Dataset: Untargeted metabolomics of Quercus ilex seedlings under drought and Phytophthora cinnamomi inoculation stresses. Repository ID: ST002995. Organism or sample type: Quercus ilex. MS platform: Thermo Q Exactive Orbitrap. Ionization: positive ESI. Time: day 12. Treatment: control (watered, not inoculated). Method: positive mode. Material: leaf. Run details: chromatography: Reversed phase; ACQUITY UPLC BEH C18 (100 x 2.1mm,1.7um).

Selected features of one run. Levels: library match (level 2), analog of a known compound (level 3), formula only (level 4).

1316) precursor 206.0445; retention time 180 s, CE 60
dominant (above 50% of base peak): 178.0497 [C9H8NO3+ loss of CO]
major (20-50%): 132.0443 [C8H6NO+ loss of C2H2O3] 188.0341 [C10H6NO3+ loss of H2O] 206.0447 [C10H8NO4+ (precursor)]
minor (5-20%): 95.0489 104.0494 [C7H6N+ loss of C3H2O4] 105.0336 [C7H5O+ loss of C3H3NO3] 105.0449 117.0209 144.0079 145.0158 150.0552 [C8H8NO2+ loss of C2O2] 160.0389 [C9H6NO2+ loss of CH2O2]
trace (below 5%): 51.9402 55.9346 72.9372 77.0386 [C6H5+ loss of C4H3NO4] 113.9636 118.0289 [C7H4NO+ loss of C3H4O3] 132.9590 133.0283 145.9662 146.0351 177.9559
Identity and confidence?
Composition C10H8NO4+; not identified further. Estimated probability 1.00.

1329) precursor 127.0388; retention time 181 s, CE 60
dominant (above 50% of base peak): 81.0334 [C5H5O+ loss of CH2O2] 109.0284 [C6H5O2+ loss of H2O] 127.0389 [C6H7O3+ (precursor)]
major (20-50%): 53.0387 [C4H5+ loss of C2H2O3] 69.0334 [C4H5O+ loss of C2H2O2]
minor (5-20%): 55.9345 71.0491 [C4H7O+ loss of C2O2] 81.0698 85.0647
trace (below 5%): 55.0180 [C3H3O+ loss of C3H4O2] 57.0335 67.0542 79.0542 97.0283 99.0439 [C5H7O2+ loss of CO] 113.0186
What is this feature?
Composition C6H7O3+; not identified further. Likely class: Organooxygen compounds. Estimated probability 1.00.

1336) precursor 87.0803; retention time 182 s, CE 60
dominant (above 50% of base peak): 69.0698 [C5H9+ loss of H2O]
major (20-50%): 87.0805 [C5H11O+ (precursor)]
minor (5-20%): 53.0023 59.0492 [C3H7O+ loss of C2H4] 69.0335
trace (below 5%): 57.0700 [C4H9+ loss of CH2O] 67.0540
What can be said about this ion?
Ion C5H11O+, likely [M+H]+ of C5H10O; structure open. Estimated probability 0.99.
Ranked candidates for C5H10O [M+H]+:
- Cyclopentanol, OC1CCCC1, p=0.25
- 2-Methyltetrahydrofuran, CC1CCCO1, p=0.05
- Isoprenol, C=C(C)CCO, p=0.04
- Tetrahydropyran, C1CCOCC1, p=0.03
- not listed, p=0.63

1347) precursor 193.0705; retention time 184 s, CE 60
dominant (above 50% of base peak): 69.0334 [C4H5O+ loss of C3H8O5] 83.0490 [C5H7O+ loss of C2H6O5] 95.0491 [C6H7O+ loss of CH6O5] 111.0440 [C6H7O2+ loss of CH6O4]
major (20-50%): 55.0543 [C4H7+ loss of C3H6O6] 65.0385 [C5H5+ loss of C2H8O6] 67.0542 [C5H7+ loss of C2H6O6] 93.0336 [C6H5O+ loss of CH8O5] 129.0544 [C6H9O3+ loss of CH2O2 + H2O] 139.0389 [C7H7O3+ loss of 3 H2O]
minor (5-20%): 57.0336 68.9970 77.0385 85.0282 [C4H5O2+ loss of C3H8O4] 87.0077 [C3H3O3+ loss of C4H10O3] 91.0544 97.0282 [C5H5O2+ loss of C2H8O4] 101.0597 [C5H9O2+ loss of C2H4O4] 105.0448 105.0698 121.0281 [C7H5O2+ loss of H8O4] 147.0649 [C6H11O4+ loss of CH2O2] 157.0496 161.0598
trace (below 5%): 55.0179 58.0744 59.0492 79.0542 87.0439 116.9722 118.0412 133.0644
Identity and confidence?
[M+H]+, C7H12O6, O=C(O)C1(O)CC(O)C(O)C(O)C1, Quinic acid [level 2]

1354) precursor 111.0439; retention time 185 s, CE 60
dominant (above 50% of base peak): 55.0544 [C4H7+ loss of C2O2] 65.0386 [C5H5+ loss of CH2O2] 83.0490 [C5H7O+ loss of CO] 97.0075 111.0440 [C6H7O2+ (precursor)]
major (20-50%): 60.9868 78.9976
minor (5-20%): 55.0181 [C3H3O+ loss of C3H4O] 67.0544 [C5H7+ loss of CO2] 69.0338 [C4H5O+ loss of C2H2O] 93.0128 93.0337 [C6H5O+ loss of H2O] 93.0698
trace (below 5%): 70.0288 93.1240
What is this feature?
Composition C6H7O2+; not identified further. Possibly formed in the source. Estimated probability 1.00.

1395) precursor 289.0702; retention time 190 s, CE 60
dominant (above 50% of base peak): 123.0439 [C7H7O2+ loss of C8H6O4] 135.0439 [C8H7O2+ loss of C7H6O4]
major (20-50%): 65.0385 [C5H5+] 89.0385 [C7H5+] 111.0440 [C6H7O2+ loss of C9H6O4] 139.0389 [C7H7O3+ loss of C8H6O3] 151.0389 [C8H7O3+ loss of C7H6O3]
minor (5-20%): 67.0540 [C5H7+] 68.9971 [C3HO2+] 77.0387 [C6H5+] 79.0542 [C6H7+] 81.0332 [C5H5O+] 93.0333 [C6H5O+ loss of C9H8O5] 95.0491 [C6H7O+ loss of C9H6O5] 103.0543 [C8H7+ loss of C7H6O6] 105.0336 [C7H5O+ loss of C8H8O5] 105.0448 107.0494 [C7H7O+ loss of C8H6O5] 117.0334 [C8H5O+ loss of C7H8O5] 127.0389 [C6H7O3+ loss of C9H6O3] 128.0619 131.0493 [C9H7O+ loss of C6H6O5] 137.0236 [C7H5O3+ loss of C8H8O3] 141.0699 [C11H9+ loss of C4H4O6] 149.0233 [C8H5O3+ loss of C7H8O3] 163.0389 [C9H7O3+ loss of C6H6O3] 231.0651 [C13H11O4+ loss of C2H2O2] 259.0611 261.0761 [C14H13O5+ loss of CO] 271.0604 [C15H11O5+ loss of H2O]
trace (below 5%): 109.0283 [C6H5O2+ loss of C9H8O4] 115.0541 [C9H7+ loss of C6H6O6] 173.0596 215.0698 225.1021 241.0490 [C14H9O4+ loss of CH4O2]
What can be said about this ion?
Ion C15H13O6+, likely [M+H]+ of C15H12O6; structure open. Estimated probability 0.99.
Ranked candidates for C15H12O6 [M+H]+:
- 2-(3,4-dihydroxyphenyl)-2H-chromene-3,5,7-triol, OC1=Cc2c(O)cc(O)cc2OC1c1ccc(O)c(O)c1, p=0.11
- O=C1Oc2cc(O)cc(O)c2CC1c1ccc(O)cc1O, p=0.03
- 2-(2,6-dihydroxyphenyl)-5,7-dihydroxy-4H-chromen-3-one, O=C1Cc2c(O)cc(O)cc2OC1c1c(O)cccc1O, p=0.03
- not listed, p=0.83

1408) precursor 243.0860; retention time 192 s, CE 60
dominant (above 50% of base peak): 140.0467 [C7H8O3+•] 181.0493 [C9H9O4+ loss of C2H6O2]
major (20-50%): 65.0385 [C5H5+ loss of C6H10O6] 91.0540 [C7H7+ loss of C4H8O6] 95.0491 [C6H7O+ loss of C5H8O5] 125.0232 [C6H5O3+ loss of C5H10O3] 155.0701 [C8H11O3+ loss of C3H4O3]
minor (5-20%): 61.0285 [C2H5O2+ loss of C9H10O4] 67.0543 [C5H7+ loss of C6H8O6] 77.0386 [C6H5+ loss of C5H10O6] 79.0542 [C6H7+ loss of C5H8O6] 81.0699 [C6H9+ loss of C5H6O6] 82.0414 85.0283 [C4H5O2+ loss of C7H10O4] 94.0414 97.0284 [C5H5O2+ loss of C6H10O4] 105.0334 [C7H5O+ loss of C4H10O5] 105.0446 107.0492 [C7H7O+ loss of C4H8O5] 108.0206 109.0648 [C7H9O+ loss of C4H6O5] 110.0364 [C6H6O2+•] 119.0493 [C8H7O+ loss of C3H8O5] 123.0441 [C7H7O2+ loss of C4H8O4] 133.0285 [C8H5O2+ loss of C3H10O4] 135.0443 [C8H7O2+ loss of C3H8O4] 137.0596 [C8H9O2+ loss of C3H6O4] 138.0313 153.0549 [C8H9O3+ loss of C3H6O3] 165.0546 [C9H9O3+ loss of C2H6O3] 179.0704 [C10H11O3+ loss of CH2O2 + H2O] 180.0413 [C9H8O4+•] 193.0493 [C10H9O4+ loss of CH6O2] 195.0660 197.0808 [C10H13O4+ loss of CH2O2] 207.0656 [C11H11O4+ loss of 2 H2O]
What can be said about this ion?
Ion C11H15O6+, likely [M+H]+ of C11H14O6; structure open. Estimated probability 0.95.
Ranked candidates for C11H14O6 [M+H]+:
- 2,3-dihydroxy-1-(4-hydroxy-3,5-dimethoxyphenyl)propan-1-one, COc1cc(C(=O)C(O)CO)cc(OC)c1O, p=0.48
- methyl 2-hydroxy-2-(4-hydroxy-3,5-dimethoxyphenyl)acetate, COC(=O)C(O)c1cc(OC)c(O)c(OC)c1, p=0.04
- not listed, p=0.48

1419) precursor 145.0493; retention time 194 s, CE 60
dominant (above 50% of base peak): 69.0334 [C4H5O+ loss of C2H4O3] 71.0491 [C4H7O+ loss of C2H2O3] 85.0282 [C4H5O2+ loss of C2H4O2] 85.0647 99.0440 [C5H7O2+ loss of CH2O2]
major (20-50%): 55.0180 [C3H3O+ loss of C3H6O3] 57.0336 [C3H5O+ loss of C3H4O3] 67.0542 [C5H7+ loss of CH2O4] 81.0334 [C5H5O+ loss of CH2O2 + H2O] 97.0285 [C5H5O2+ loss of CH4O2] 121.9664 127.0387 [C6H7O3+ loss of H2O] 130.9818 145.0495 [C6H9O4+ (precursor)]
minor (5-20%): 53.0388 [C4H5+ loss of C2H4O4] 55.0544 [C4H7+ loss of C2H2O4] 55.9346 57.0701 [C4H9+ loss of C2O4] 62.9292 71.0128 [C3H3O2+ loss of C3H6O2] 72.9370 80.9452 81.0698 83.0126 [C4H3O2+ loss of C2H6O2] 83.0493 [C5H7O+ loss of CH2O3] 84.9596 109.0284 [C6H5O2+ loss of 2 H2O] 109.1014 113.9638 114.9712 116.9657 127.0310 127.1118
trace (below 5%): 56.9425 56.9650 79.0538
Which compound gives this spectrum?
Composition C6H9O4+; not identified further. Estimated probability 1.00.

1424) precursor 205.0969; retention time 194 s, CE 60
dominant (above 50% of base peak): 118.0650 [C8H8N+ loss of C3H5NO2] 146.0600 [C9H8NO+ loss of C2H5NO] 188.0705 [C11H10NO2+ loss of NH3]
major (20-50%): 55.9345 91.0541 [C7H7+ loss of C4H6N2O2] 115.0542 [C9H7+ loss of C2H6N2O2] 143.0730 [C10H9N+•] 144.0806 [C10H10N+ loss of CH3NO2]
minor (5-20%): 56.9424 114.9713 117.0572 [C8H7N+•] 117.0699 128.9505 130.0650 [C9H8N+ loss of C2H5NO2] 132.0806 [C9H10N+ loss of C2H3NO2] 142.0650 [C10H8N+ loss of CH5NO2] 146.9608 159.0914 [C10H11N2+ loss of CH2O2] 170.0600 [C11H8NO+ loss of H2O + NH3] 188.0338
trace (below 5%): 65.0383 72.9372 74.0239 90.9476 91.9554 95.0487 103.0543 105.0450 105.0700 105.9348 118.9205 119.9502 135.1169 136.9314 154.9413 167.9723
What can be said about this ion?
Level 3: C11H12N2O2 | [M+H]+ | Tryptophan or isomer | NC(Cc1c[nH]c2ccccc12)C(=O)O

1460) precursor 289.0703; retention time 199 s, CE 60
dominant (above 50% of base peak): 123.0440 [C7H7O2+ loss of C8H6O4] 135.0439 [C8H7O2+ loss of C7H6O4]
major (20-50%): 65.0385 [C5H5+] 89.0385 [C7H5+] 93.0334 [C6H5O+ loss of C9H8O5] 111.0440 [C6H7O2+ loss of C9H6O4] 139.0389 [C7H7O3+ loss of C8H6O3] 151.0389 [C8H7O3+ loss of C7H6O3]
minor (5-20%): 67.0542 [C5H7+] 68.9970 [C3HO2+] 77.0385 [C6H5+] 79.0541 [C6H7+] 81.0334 [C5H5O+] 95.0490 [C6H7O+ loss of C9H6O5] 103.0541 [C8H7+ loss of C7H6O6] 105.0446 107.0490 [C7H7O+ loss of C8H6O5] 115.0543 [C9H7+ loss of C6H6O6] 117.0335 [C8H5O+ loss of C7H8O5] 127.0388 [C6H7O3+ loss of C9H6O3] 131.0491 [C9H7O+ loss of C6H6O5] 149.0231 [C8H5O3+ loss of C7H8O3] 163.0388 [C9H7O3+ loss of C6H6O3] 231.0643 [C13H11O4+ loss of C2H2O2] 271.0598 [C15H11O5+ loss of H2O]
trace (below 5%): 105.0334 121.0286 [C7H5O2+ loss of C8H8O4] 137.0236 [C7H5O3+ loss of C8H8O3] 141.0699 159.0441 179.0338 [C9H7O4+ loss of C6H6O2] 197.0595 [C13H9O2+ loss of C2H4O4] 213.0547 243.0656 259.0605 261.0762 [C14H13O5+ loss of CO]
Best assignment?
Ion C15H13O6+, likely [M+H]+ of C15H12O6; structure open. Estimated probability 0.99.
Ranked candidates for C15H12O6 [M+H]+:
- 2-(3,4-dihydroxyphenyl)-2H-chromene-3,5,7-triol, OC1=Cc2c(O)cc(O)cc2OC1c1ccc(O)c(O)c1, p=0.11
- O=C1Oc2cc(O)cc(O)c2CC1c1ccc(O)cc1O, p=0.03
- 2-(2,6-dihydroxyphenyl)-5,7-dihydroxy-4H-chromen-3-one, O=C1Cc2c(O)cc(O)cc2OC1c1c(O)cccc1O, p=0.03
- not listed, p=0.83

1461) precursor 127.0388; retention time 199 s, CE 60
dominant (above 50% of base peak): 81.0334 [C5H5O+ loss of CH2O2] 109.0283 [C6H5O2+ loss of H2O] 127.0389 [C6H7O3+ (precursor)]
major (20-50%): 53.0387 [C4H5+ loss of C2H2O3] 69.0334 [C4H5O+ loss of C2H2O2]
minor (5-20%): 55.0179 [C3H3O+ loss of C3H4O2] 67.0542 71.0490 [C4H7O+ loss of C2O2] 81.0699 99.0439 [C5H7O2+ loss of CO]
trace (below 5%): 55.0543 55.9345 57.0336 62.9290 79.0542 85.0647 97.0283 109.0647 112.9999 113.0189
What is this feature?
Composition C6H7O3+; not identified further. Likely class: Organooxygen compounds. Estimated probability 1.00.

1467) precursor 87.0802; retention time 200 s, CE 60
dominant (above 50% of base peak): 69.0698 [C5H9+ loss of H2O]
major (20-50%): 87.0804 [C5H11O+ (precursor)]
minor (5-20%): 57.0700 [C4H9+ loss of CH2O] 69.0335
trace (below 5%): 53.0024 59.0492 [C3H7O+ loss of C2H4] 67.0541
Which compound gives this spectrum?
Ion C5H11O+, likely [M+H]+ of C5H10O; structure open. Estimated probability 0.99.
Ranked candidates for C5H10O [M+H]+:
- Cyclopentanol, OC1CCCC1, p=0.25
- 2-Methyltetrahydrofuran, CC1CCCO1, p=0.05
- Isoprenol, C=C(C)CCO, p=0.04
- Tetrahydropyran, C1CCOCC1, p=0.03
- not listed, p=0.63

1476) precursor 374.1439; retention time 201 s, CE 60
dominant (above 50% of base peak): 78.0337 [C5H4N+] 106.0287 [C6H4NO+] 124.0393 [C6H6NO2+]
major (20-50%): 81.0334 [C5H5O+]
minor (5-20%): 69.0335 [C4H5O+] 80.0493 [C5H6N+] 85.0283 [C4H5O2+] 96.0443 [C5H6NO+] 97.0286 [C5H5O2+] 109.0282 [C6H5O2+] 127.0388 [C6H7O3+] 250.0710 268.0817 [C12H14NO6+ loss of C4H10O3]
trace (below 5%): 53.0388 99.0440 107.0322
Annotation?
Composition C16H24NO9+; not identified further. Estimated probability 0.99.

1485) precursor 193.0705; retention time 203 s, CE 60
dominant (above 50% of base peak): 69.0334 [C4H5O+ loss of C3H8O5] 83.0490 [C5H7O+ loss of C2H6O5] 95.0490 [C6H7O+ loss of CH6O5] 111.0439 [C6H7O2+ loss of CH6O4] 129.0545 [C6H9O3+ loss of CH2O2 + H2O]
major (20-50%): 55.0543 [C4H7+ loss of C3H6O6] 65.0384 [C5H5+ loss of C2H8O6] 67.0542 [C5H7+ loss of C2H6O6] 139.0388 [C7H7O3+ loss of 3 H2O]
minor (5-20%): 55.0181 68.9970 77.0385 79.0542 85.0283 [C4H5O2+ loss of C3H8O4] 87.0077 [C3H3O3+ loss of C4H10O3] 91.0543 93.0334 [C6H5O+ loss of CH8O5] 97.0285 [C5H5O2+ loss of C2H8O4] 105.0445 105.0697 118.0409 121.0285 [C7H5O2+ loss of H8O4] 147.0646 [C6H11O4+ loss of CH2O2] 157.0499
trace (below 5%): 52.9403 56.9423 57.0339 58.9429 59.0493 88.9005 103.0547 116.9717 133.0645 137.0597 161.0597 165.0540
What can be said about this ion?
Putatively Quinic acid (C7H12O6, [M+H]+): O=C(O)C1(O)CC(O)C(O)C(O)C1

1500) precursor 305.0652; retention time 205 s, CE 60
dominant (above 50% of base peak): 127.0389 [C6H7O3+ loss of C9H6O4]
major (20-50%): 123.0439 [C7H7O2+ loss of C8H6O5] 139.0389 [C7H7O3+ loss of C8H6O4] 151.0389 [C8H7O3+ loss of C7H6O4] 179.0338 [C9H7O4+ loss of C6H6O3]
minor (5-20%): 65.0386 [C5H5+] 67.0541 [C5H7+] 68.9972 [C3HO2+] 77.0385 [C6H5+] 81.0335 [C5H5O+] 91.0543 [C7H7+] 95.0492 [C6H7O+] 105.0335 [C7H5O+] 109.0283 [C6H5O2+ loss of C9H8O5] 133.0283 [C8H5O2+ loss of C7H8O5] 147.0444 [C9H7O2+ loss of C6H6O5] 155.0334 [C7H7O4+ loss of C8H6O3] 203.0338 [C11H7O4+ loss of C4H6O3] 213.0547 [C13H9O3+ loss of C2H4O4] 287.0555 [C15H11O6+ loss of H2O] 305.0667 [C15H13O7+ (precursor)]
trace (below 5%): 55.0179 67.0179 84.0446 89.0439 99.0442 105.0445 115.0547 118.8587 119.0493 175.0388 [C10H7O3+ loss of C5H6O4]
Best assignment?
Ion C15H13O7+, likely [M+H]+ of C15H12O7; structure open. Estimated probability 0.95.

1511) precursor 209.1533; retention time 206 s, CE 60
dominant (above 50% of base peak): 95.0490 [C6H7O+ loss of C7H14O]
major (20-50%): 55.0543 [C4H7+ loss of C9H14O2] 83.0490 [C5H7O+ loss of C8H14O] 109.0648 [C7H9O+ loss of C6H12O]
minor (5-20%): 65.0386 [C5H5+ loss of C8H16O2] 67.0542 [C5H7+ loss of C8H14O2] 69.0699 [C5H9+ loss of C8H12O2] 71.0492 [C4H7O+ loss of C9H14O] 79.0539 [C6H7+ loss of C7H14O2] 81.0698 [C6H9+ loss of C7H12O2] 83.0852 [C6H11+ loss of C7H10O2] 91.0540 [C7H7+ loss of C6H14O2] 93.0700 [C7H9+ loss of C6H12O2] 95.0854 [C7H11+ loss of C6H10O2] 97.0648 [C6H9O+ loss of C7H12O] 99.0440 [C5H7O2+ loss of C8H14] 105.0696 [C8H9+ loss of C5H12O2] 107.0857 [C8H11+ loss of C5H10O2] 109.1011 [C8H13+ loss of C5H8O2] 121.1011 [C9H13+ loss of C4H8O2] 131.0854 [C10H11+ loss of C3H10O2] 133.1011 [C10H13+ loss of C3H8O2] 151.1115 [C10H15O+ loss of C3H6O] 153.0908 [C9H13O2+ loss of C4H8] 167.1432 [C11H19O+ loss of C2H2O] 173.1325 [C13H17+ loss of 2 H2O] 209.1531 [C13H21O2+ (precursor)]
trace (below 5%): 55.9346 97.1014 105.0450 107.0491 [C7H7O+ loss of C6H14O] 119.0853 123.0804 125.0960 [C8H13O+ loss of C5H8O] 163.1483 191.1426 [C13H19O+ loss of H2O]
What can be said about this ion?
Composition C13H21O2+; not identified further. Estimated probability 1.00.

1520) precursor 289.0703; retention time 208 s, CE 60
dominant (above 50% of base peak): 123.0440 [C7H7O2+ loss of C8H6O4] 135.0440 [C8H7O2+ loss of C7H6O4]
major (20-50%): 65.0385 [C5H5+] 89.0385 [C7H5+] 93.0335 [C6H5O+ loss of C9H8O5] 111.0440 [C6H7O2+ loss of C9H6O4] 139.0389 [C7H7O3+ loss of C8H6O3]
minor (5-20%): 67.0541 [C5H7+] 68.9971 [C3HO2+] 77.0385 [C6H5+] 79.0541 [C6H7+] 81.0333 [C5H5O+] 95.0491 [C6H7O+ loss of C9H6O5] 103.0542 [C8H7+ loss of C7H6O6] 105.0445 107.0491 [C7H7O+ loss of C8H6O5] 115.0540 [C9H7+ loss of C6H6O6] 117.0334 [C8H5O+ loss of C7H8O5] 121.0285 [C7H5O2+ loss of C8H8O4] 127.0389 [C6H7O3+ loss of C9H6O3] 131.0492 [C9H7O+ loss of C6H6O5] 137.0234 [C7H5O3+ loss of C8H8O3] 141.0696 [C11H9+ loss of C4H4O6] 149.0235 [C8H5O3+ loss of C7H8O3] 151.0389 [C8H7O3+ loss of C7H6O3] 163.0388 [C9H7O3+ loss of C6H6O3] 231.0645 [C13H11O4+ loss of C2H2O2] 243.0662 259.0604 [C14H11O5+ loss of CH2O] 271.0593 [C15H11O5+ loss of H2O]
trace (below 5%): 105.0335 [C7H5O+ loss of C8H8O5] 159.0442 169.0649 [C12H9O+ loss of C3H4O5] 173.0597 197.0600 [C13H9O2+ loss of C2H4O4] 261.0758 [C14H13O5+ loss of CO]
What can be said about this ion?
Ion C15H13O6+, likely [M+H]+ of C15H12O6; structure open. Estimated probability 0.99.
Ranked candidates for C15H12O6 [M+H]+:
- 2-(3,4-dihydroxyphenyl)-2H-chromene-3,5,7-triol, OC1=Cc2c(O)cc(O)cc2OC1c1ccc(O)c(O)c1, p=0.11
- O=C1Oc2cc(O)cc(O)c2CC1c1ccc(O)cc1O, p=0.03
- 2-(2,6-dihydroxyphenyl)-5,7-dihydroxy-4H-chromen-3-one, O=C1Cc2c(O)cc(O)cc2OC1c1c(O)cccc1O, p=0.03
- not listed, p=0.83

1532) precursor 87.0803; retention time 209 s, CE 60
dominant (above 50% of base peak): 69.0698 [C5H9+ loss of H2O]
major (20-50%): 87.0803 [C5H11O+ (precursor)]
minor (5-20%): 53.0025 57.0700 [C4H9+ loss of CH2O] 59.0493 [C3H7O+ loss of C2H4] 69.0334
trace (below 5%): 67.0542 72.0572
Identity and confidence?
Ion C5H11O+, likely [M+H]+ of C5H10O; structure open. Estimated probability 0.99.
Ranked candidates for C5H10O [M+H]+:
- Cyclopentanol, OC1CCCC1, p=0.25
- 2-Methyltetrahydrofuran, CC1CCCO1, p=0.05
- Isoprenol, C=C(C)CCO, p=0.04
- Tetrahydropyran, C1CCOCC1, p=0.03
- not listed, p=0.63
